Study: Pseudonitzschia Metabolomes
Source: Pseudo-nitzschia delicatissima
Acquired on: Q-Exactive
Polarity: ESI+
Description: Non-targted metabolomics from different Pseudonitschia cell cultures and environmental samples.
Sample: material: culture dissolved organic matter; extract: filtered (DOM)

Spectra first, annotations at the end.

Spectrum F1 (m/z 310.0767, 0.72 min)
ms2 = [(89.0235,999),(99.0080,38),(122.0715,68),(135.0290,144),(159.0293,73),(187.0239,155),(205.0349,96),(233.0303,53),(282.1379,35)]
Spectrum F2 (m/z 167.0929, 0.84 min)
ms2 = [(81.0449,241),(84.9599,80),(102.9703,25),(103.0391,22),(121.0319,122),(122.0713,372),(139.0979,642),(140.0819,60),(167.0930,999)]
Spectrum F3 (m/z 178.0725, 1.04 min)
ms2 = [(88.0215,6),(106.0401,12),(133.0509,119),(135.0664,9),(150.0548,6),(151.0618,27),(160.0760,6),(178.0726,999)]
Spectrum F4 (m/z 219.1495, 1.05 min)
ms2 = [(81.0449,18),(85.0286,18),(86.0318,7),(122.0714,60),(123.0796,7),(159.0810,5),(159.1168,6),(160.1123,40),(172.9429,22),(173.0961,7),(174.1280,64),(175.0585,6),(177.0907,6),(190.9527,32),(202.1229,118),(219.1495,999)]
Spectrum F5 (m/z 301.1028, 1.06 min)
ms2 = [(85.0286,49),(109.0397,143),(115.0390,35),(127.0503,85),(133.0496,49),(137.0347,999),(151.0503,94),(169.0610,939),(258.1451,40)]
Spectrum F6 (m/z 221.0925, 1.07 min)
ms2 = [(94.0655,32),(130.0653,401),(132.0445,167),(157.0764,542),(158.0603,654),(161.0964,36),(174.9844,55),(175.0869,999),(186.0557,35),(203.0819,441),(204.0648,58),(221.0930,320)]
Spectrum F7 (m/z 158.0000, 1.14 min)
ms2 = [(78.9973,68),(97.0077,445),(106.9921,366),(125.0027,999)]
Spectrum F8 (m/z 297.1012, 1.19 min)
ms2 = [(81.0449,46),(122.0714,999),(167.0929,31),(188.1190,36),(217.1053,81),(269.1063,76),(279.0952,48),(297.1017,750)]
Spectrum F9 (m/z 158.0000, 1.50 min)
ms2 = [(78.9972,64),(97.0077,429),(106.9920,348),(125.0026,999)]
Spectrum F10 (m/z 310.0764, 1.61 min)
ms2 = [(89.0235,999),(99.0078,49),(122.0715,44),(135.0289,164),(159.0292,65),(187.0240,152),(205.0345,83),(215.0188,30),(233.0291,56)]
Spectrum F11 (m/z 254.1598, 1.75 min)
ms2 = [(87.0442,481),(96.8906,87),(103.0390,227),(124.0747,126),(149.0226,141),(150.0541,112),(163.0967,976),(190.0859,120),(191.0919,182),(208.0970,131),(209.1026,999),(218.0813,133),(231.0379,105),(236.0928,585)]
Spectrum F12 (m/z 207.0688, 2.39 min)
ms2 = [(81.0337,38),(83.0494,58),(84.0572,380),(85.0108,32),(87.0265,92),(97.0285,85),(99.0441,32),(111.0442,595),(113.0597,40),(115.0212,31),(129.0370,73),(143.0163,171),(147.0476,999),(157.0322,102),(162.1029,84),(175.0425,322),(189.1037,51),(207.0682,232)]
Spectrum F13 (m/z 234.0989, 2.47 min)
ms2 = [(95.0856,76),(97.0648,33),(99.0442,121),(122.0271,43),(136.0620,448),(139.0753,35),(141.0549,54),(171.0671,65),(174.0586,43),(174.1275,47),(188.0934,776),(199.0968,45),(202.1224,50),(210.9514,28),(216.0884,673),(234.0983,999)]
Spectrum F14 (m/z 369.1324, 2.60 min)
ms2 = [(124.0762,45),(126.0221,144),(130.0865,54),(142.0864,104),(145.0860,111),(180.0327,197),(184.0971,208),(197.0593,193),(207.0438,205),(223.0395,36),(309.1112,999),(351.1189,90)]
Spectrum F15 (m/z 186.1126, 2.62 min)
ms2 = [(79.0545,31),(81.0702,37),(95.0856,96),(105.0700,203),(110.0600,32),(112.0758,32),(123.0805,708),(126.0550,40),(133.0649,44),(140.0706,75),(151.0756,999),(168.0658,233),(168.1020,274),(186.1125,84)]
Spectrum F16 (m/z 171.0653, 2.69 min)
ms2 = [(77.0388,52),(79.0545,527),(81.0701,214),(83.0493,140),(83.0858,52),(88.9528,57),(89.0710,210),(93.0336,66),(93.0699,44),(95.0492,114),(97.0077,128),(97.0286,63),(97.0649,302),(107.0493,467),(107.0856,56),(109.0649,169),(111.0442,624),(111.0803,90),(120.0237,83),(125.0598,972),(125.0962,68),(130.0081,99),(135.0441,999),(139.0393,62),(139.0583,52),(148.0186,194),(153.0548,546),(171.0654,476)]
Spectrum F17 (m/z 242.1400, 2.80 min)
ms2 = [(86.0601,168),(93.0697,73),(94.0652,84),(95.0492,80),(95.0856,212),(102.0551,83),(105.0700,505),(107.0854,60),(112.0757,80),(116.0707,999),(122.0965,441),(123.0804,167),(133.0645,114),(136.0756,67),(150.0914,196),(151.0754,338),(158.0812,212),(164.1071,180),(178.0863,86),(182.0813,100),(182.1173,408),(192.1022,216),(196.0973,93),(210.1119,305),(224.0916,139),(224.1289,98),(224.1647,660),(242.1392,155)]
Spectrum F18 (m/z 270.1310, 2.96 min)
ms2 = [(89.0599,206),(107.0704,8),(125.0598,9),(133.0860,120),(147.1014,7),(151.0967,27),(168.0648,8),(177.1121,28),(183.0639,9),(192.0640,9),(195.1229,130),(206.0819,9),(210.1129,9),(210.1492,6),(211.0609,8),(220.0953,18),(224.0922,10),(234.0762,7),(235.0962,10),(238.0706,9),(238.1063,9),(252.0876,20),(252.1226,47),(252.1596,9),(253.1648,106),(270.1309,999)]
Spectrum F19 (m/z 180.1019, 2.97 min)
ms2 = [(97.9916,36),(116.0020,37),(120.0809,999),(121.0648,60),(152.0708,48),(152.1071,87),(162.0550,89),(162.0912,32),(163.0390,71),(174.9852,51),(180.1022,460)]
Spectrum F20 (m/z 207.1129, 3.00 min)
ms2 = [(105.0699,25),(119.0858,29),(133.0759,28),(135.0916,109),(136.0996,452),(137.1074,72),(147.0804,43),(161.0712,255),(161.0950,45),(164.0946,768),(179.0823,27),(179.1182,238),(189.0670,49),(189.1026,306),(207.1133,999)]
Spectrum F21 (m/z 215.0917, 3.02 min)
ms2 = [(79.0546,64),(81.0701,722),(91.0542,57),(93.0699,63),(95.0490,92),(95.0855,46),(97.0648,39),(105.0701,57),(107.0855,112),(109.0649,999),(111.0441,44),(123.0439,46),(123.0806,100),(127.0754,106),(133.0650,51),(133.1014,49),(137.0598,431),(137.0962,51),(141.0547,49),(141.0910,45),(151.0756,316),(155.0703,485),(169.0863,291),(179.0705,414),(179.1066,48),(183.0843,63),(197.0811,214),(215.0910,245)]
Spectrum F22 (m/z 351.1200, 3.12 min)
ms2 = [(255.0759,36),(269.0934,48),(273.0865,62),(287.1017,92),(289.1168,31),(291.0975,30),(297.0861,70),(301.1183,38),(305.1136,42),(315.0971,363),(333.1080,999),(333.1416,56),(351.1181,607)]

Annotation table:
F1 (310.0767): Tentative composition C10H16NO10+.
Peak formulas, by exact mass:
233.0303 = C8H9O8+ loss of C2H7NO2
205.0349 = C7H9O7+ loss of C3H7NO3
187.0239 = C7H7O6+ loss of C3H9NO4
159.0293 = C6H7O5+ loss of C4H9NO5
135.0290 = C4H7O5+ loss of C6H9NO5
89.0235 = C3H5O3+
F2 (167.0929): Ion C7H11N4O+, likely [M+H]+ of C7H10N4O; structure open.
Peak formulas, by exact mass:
167.0930 = C7H11N4O+ precursor
140.0819 = C6H10N3O+ loss of HCN
139.0979 = C6H11N4+ loss of CO
122.0713 = C6H8N3+ loss of CH3NO
81.0449 = C4H5N2+ loss of C3H6N2O
Structure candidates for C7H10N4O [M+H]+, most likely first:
0.38 4-amino-5-formamidomethyl-2-methylpyrimidine, Cc1ncc(CNC=O)c(N)n1
0.62 not listed
F3 (178.0725): Ion C7H8N5O+, likely [M+H]+ of C7H7N5O; structure open.
Peak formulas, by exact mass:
178.0726 = C7H8N5O+ precursor
151.0618 = C6H7N4O+ loss of HCN
135.0664 = C6H7N4+ loss of HNCO
133.0509 = C6H5N4+ loss of CH3NO
106.0401 = C5H4N3+ loss of C2H4N2O
Structure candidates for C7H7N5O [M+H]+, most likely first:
0.10 2-Amino-4-hydroxypteridine, Cc1cnc2[nH]c(=N)nc(O)c2n1
0.05 2-(methylamino)-1H-pteridin-4-one, CNc1nc(=O)c2nccnc2[nH]1
0.85 not listed
F4 (219.1495): Ion formula C13H19N2O+; adduct and structure open.
Peak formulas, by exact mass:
219.1495 = C13H19N2O+ precursor
202.1229 = C13H16NO+ loss of NH3
174.1280 = C12H16N+ loss of CH3NO
173.0961 = C12H13O+ loss of CH6N2
160.1123 = C11H14N+ loss of C2H5NO
159.1168 = C12H15+ loss of CH4N2O
159.0810 = C11H11O+ loss of C2H8N2
81.0449 = C4H5N2+ loss of C9H14O
F5 (301.1028): Tentative composition C12H17N2O7+.
Peak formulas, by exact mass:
169.0610 = C7H9N2O3+ loss of C5H8O4
151.0503 = C7H7N2O2+ loss of C5H10O5
137.0347 = C6H5N2O2+ loss of C6H12O5
133.0496 = C5H9O4+ loss of C7H8N2O3
127.0503 = C5H7N2O2+ loss of C7H10O5
109.0397 = C5H5N2O+ loss of C7H12O6
85.0286 = C4H5O2+
F6 (221.0925): Ion formula C11H13N2O3+; adduct and structure open. Class: Indoles and derivatives. Possibly formed in the source.
Peak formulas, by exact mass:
221.0930 = C11H13N2O3+ precursor
204.0648 = C11H10NO3+ loss of NH3
203.0819 = C11H11N2O2+ loss of H2O
175.0869 = C10H11N2O+ loss of CH2O2
158.0603 = C10H8NO+ loss of CH5NO2
157.0764 = C10H9N2+ loss of CH2O2 + H2O
132.0445 = C8H6NO+ loss of C3H7NO2
130.0653 = C9H8N+ loss of C2H5NO3
F7 (158.0000): Unassigned.
F8 (297.1012): Ion formula C12H17N4O3S+; adduct and structure open. Class: Diazines.
Peak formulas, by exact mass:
297.1017 = C12H17N4O3S+ precursor
269.1063 = C11H17N4O2S+ loss of CO
122.0714 = C6H8N3+ loss of C6H9NO3S
81.0449 = C4H5N2+
F9 (158.0000): Not annotated.
F10 (310.0764): Tentative composition C10H16NO10+.
Peak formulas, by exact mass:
233.0291 = C8H9O8+ loss of C2H7NO2
205.0345 = C7H9O7+ loss of C3H7NO3
187.0240 = C7H7O6+ loss of C3H9NO4
159.0292 = C6H7O5+ loss of C4H9NO5
135.0289 = C4H7O5+ loss of C6H9NO5
99.0078 = C4H3O3+
89.0235 = C3H5O3+
F11 (254.1598): Ion C10H24NO6+, likely [M+NH4]+ of C10H20O6; structure open.
Peak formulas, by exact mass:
209.1026 = C8H17O6+ loss of C2H7N
191.0919 = C8H15O5+ loss of C2H9NO
163.0967 = C7H15O4+ loss of C3H9NO2
103.0390 = C4H7O3+ loss of C6H17NO3
87.0442 = C4H7O2+ loss of C6H17NO4
Structure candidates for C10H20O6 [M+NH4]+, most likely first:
0.22 ethyl 2-[2-[2-(2-hydroxyethoxy)ethoxy]ethoxy]acetate, CCOC(=O)COCCOCCOCCO
0.78 not listed
F12 (207.0688): Ion formula C8H15O4S+; adduct and structure open.
Peak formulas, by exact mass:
207.0682 = C8H15O4S+ precursor
175.0425 = C7H11O3S+ loss of CH4O
157.0322 = C7H9O2S+ loss of CH6O2
147.0476 = C6H11O2S+ loss of C2H4O2
143.0163 = C6H7O2S+ loss of C2H8O2
129.0370 = C6H9OS+ loss of C2H6O3
113.0597 = C6H9O2+ loss of C2H6O2S
111.0442 = C6H7O2+ loss of C2H8O2S
97.0285 = C5H5O2+ loss of C3H10O2S
87.0265 = C4H7S+ loss of C4H8O4
83.0494 = C5H7O+ loss of C3H8O3S
F13 (234.0989): Ion C10H12N5O2+, likely [M+H]+ of C10H11N5O2; structure open.
Peak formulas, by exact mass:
234.0983 = C10H12N5O2+ precursor
216.0884 = C10H10N5O+ loss of H2O
188.0934 = C9H10N5+ loss of CH2O2
171.0671 = C9H7N4+ loss of CH5NO2
136.0620 = C5H6N5+ loss of C5H6O2
99.0442 = C5H7O2+ loss of C5H5N5
97.0648 = C6H9O+ loss of C4H3N5O
95.0856 = C7H11+ loss of C3HN5O2
Structure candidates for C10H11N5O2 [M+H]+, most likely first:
0.13 2-methyl-4-(7H-purin-6-ylamino)but-2-enoic acid, CC(=CCNc1ncnc2nc[nH]c12)C(=O)O (in silico)
0.87 not listed
F14 (369.1324): Ion C13H25N2O8S+, likely [M+H]+ of C13H24N2O8S; structure open. Class: Carboxylic acids and derivatives.
Peak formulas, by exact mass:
309.1112 = C11H21N2O6S+ loss of C2H4O2
207.0438 = C6H11N2O4S+ loss of C7H14O4
184.0971 = C9H14NO3+ loss of C4H11NO5S
180.0327 = C5H10NO4S+ loss of C8H15NO4
145.0860 = C7H13O3+
142.0864 = C7H12NO2+
130.0865 = C6H12NO2+
126.0221 = C2H8NO3S+
124.0762 = C7H10NO+
Structure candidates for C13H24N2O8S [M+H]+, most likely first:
0.22 CC(=O)OCC(C)(C)C(O)C(=O)NCCC(=O)NCCS(=O)(=O)O (in silico)
0.78 not listed
F15 (186.1126): Ion formula C9H16NO3+; adduct and structure open.
Peak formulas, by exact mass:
186.1125 = C9H16NO3+ precursor
168.1020 = C9H14NO2+ loss of H2O
151.0756 = C9H11O2+ loss of H2O + NH3
140.0706 = C7H10NO2+ loss of C2H6O
133.0649 = C9H9O+ loss of 2 H2O + NH3
123.0805 = C8H11O+ loss of CH5NO2
105.0700 = C8H9+ loss of CH7NO3
95.0856 = C7H11+ loss of C2H5NO3
F16 (171.0653): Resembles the [M+H]+ spectrum of Hydroxyphenyllactic acid (O=C(O)C(O)Cc1ccc(O)cc1, m/z 183.0652); the precursor differs by -C. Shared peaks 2, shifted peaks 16. That gives C8H10O4 ([M+H]+). The formula is firmer than the structure.
Peak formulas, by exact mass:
171.0654 = C8H11O4+ precursor
153.0548 = C8H9O3+ loss of H2O
135.0441 = C8H7O2+ loss of 2 H2O
125.0598 = C7H9O2+ loss of CH2O2
111.0442 = C6H7O2+ loss of C2H4O2
109.0649 = C7H9O+ loss of CH2O3
107.0493 = C7H7O+ loss of CH2O2 + H2O
97.0649 = C6H9O+ loss of C2H2O3
95.0492 = C6H7O+ loss of C2H4O3
93.0699 = C7H9+ loss of CH2O4
93.0336 = C6H5O+ loss of C2H6O3
83.0858 = C6H11+ loss of C2O4
83.0493 = C5H7O+ loss of C3H4O3
81.0701 = C6H9+ loss of C2H2O4
79.0545 = C6H7+ loss of C2H4O4
F17 (242.1400): Ion formula C12H20NO4+; adduct and structure open.
Peak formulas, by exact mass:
242.1392 = C12H20NO4+ precursor
224.1289 = C12H18NO3+ loss of H2O
210.1119 = C11H16NO3+ loss of CH4O
196.0973 = C10H14NO3+ loss of C2H6O
192.1022 = C11H14NO2+ loss of CH6O2
182.1173 = C10H16NO2+ loss of C2H4O2
182.0813 = C9H12NO3+ loss of C3H8O
178.0863 = C10H12NO2+ loss of C2H8O2
164.1071 = C10H14NO+ loss of C2H6O3
158.0812 = C7H12NO3+ loss of C5H8O
151.0754 = C9H11O2+ loss of C3H9NO2
150.0914 = C9H12NO+ loss of C3H8O3
136.0756 = C8H10NO+ loss of C4H10O3
133.0645 = C9H9O+ loss of C3H11NO3
123.0804 = C8H11O+ loss of C4H9NO3
122.0965 = C8H12N+ loss of C4H8O4
116.0707 = C5H10NO2+ loss of C7H10O2
112.0757 = C6H10NO+ loss of C6H10O3
107.0854 = C8H11+ loss of C4H9NO4
105.0700 = C8H9+ loss of C4H11NO4
102.0551 = C4H8NO2+ loss of C8H12O2
95.0856 = C7H11+ loss of C5H9NO4
95.0492 = C6H7O+ loss of C6H13NO3
94.0652 = C6H8N+ loss of C6H12O4
93.0697 = C7H9+ loss of C5H11NO4
86.0601 = C4H8NO+ loss of C8H12O3
F18 (270.1310): Ion C11H21NNaO5+, likely [M+Na]+ of C11H21NO5; structure open. Another ion of the same compound would help confirm this.
Peak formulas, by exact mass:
270.1309 = C11H21NNaO5+ precursor
238.1063 = C10H17NNaO4+ loss of CH4O
210.1129 = C11H16NO3+ loss of H5NaO2
195.1229 = C8H19O5+ loss of C3H2NNa
183.0639 = C7H12NaO4+ loss of C4H9NO
177.1121 = C8H17O4+ loss of C3H4NNaO
151.0967 = C6H15O4+ loss of C5H6NNaO
133.0860 = C6H13O3+ loss of C5H8NNaO2
125.0598 = C7H9O2+ loss of C4H12NNaO3
89.0599 = C4H9O2+ loss of C7H12NNaO3
F19 (180.1019): Ion formula C10H14NO2+; adduct and structure open. Possibly formed in the source.
Peak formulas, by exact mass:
180.1022 = C10H14NO2+ precursor
152.1071 = C9H14NO+ loss of CO
152.0708 = C8H10NO2+ loss of C2H4
121.0648 = C8H9O+ loss of C2H5NO
120.0809 = C8H10N+ loss of C2H4O2
F20 (207.1129): Ion C11H15N2O2+, likely [M+H]+ of C11H14N2O2; structure open.
Peak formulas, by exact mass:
207.1133 = C11H15N2O2+ precursor
189.1026 = C11H13N2O+ loss of H2O
179.1182 = C10H15N2O+ loss of CO
164.0946 = C9H12N2O+•
161.0712 = C9H9N2O+ loss of C2H6O
147.0804 = C10H11O+ loss of CH4N2O
137.1074 = C8H13N2+ loss of C3H2O2
136.0996 = C8H12N2+•
135.0916 = C8H11N2+ loss of C3H4O2
F21 (215.0917): Ion C10H15O5+, likely [M+H]+ of C10H14O5; structure open.
Peak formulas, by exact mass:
215.0910 = C10H15O5+ precursor
197.0811 = C10H13O4+ loss of H2O
179.0705 = C10H11O3+ loss of 2 H2O
169.0863 = C9H13O3+ loss of CH2O2
155.0703 = C8H11O3+ loss of C2H4O2
151.0756 = C9H11O2+ loss of CH2O2 + H2O
141.0910 = C8H13O2+ loss of C2H2O3
141.0547 = C7H9O3+ loss of C3H6O2
137.0962 = C9H13O+ loss of CH2O4
137.0598 = C8H9O2+ loss of C2H6O3
133.0650 = C9H9O+ loss of CH6O4
127.0754 = C7H11O2+ loss of C3H4O3
123.0806 = C8H11O+ loss of C2H4O4
123.0439 = C7H7O2+ loss of C3H8O3
111.0441 = C6H7O2+ loss of C4H8O3
109.0649 = C7H9O+ loss of C3H6O4
107.0855 = C8H11+ loss of C2H4O5
105.0701 = C8H9+ loss of C2H6O5
95.0855 = C7H11+ loss of C3H4O5
95.0490 = C6H7O+ loss of C4H8O4
93.0699 = C7H9+ loss of C3H6O5
91.0542 = C7H7+ loss of C3H8O5
81.0701 = C6H9+ loss of C4H6O5
79.0546 = C6H7+ loss of C4H8O5
F22 (351.1200): Ion formula C16H19N2O7+; adduct and structure open.
Peak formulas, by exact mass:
351.1181 = C16H19N2O7+ precursor
333.1080 = C16H17N2O6+ loss of H2O
315.0971 = C16H15N2O5+ loss of 2 H2O
305.1136 = C15H17N2O5+ loss of CH2O2
297.0861 = C16H13N2O4+ loss of 3 H2O
287.1017 = C15H15N2O4+ loss of CH2O2 + H2O
273.0865 = C14H13N2O4+ loss of C2H6O3
269.0934 = C15H13N2O3+ loss of CH6O4
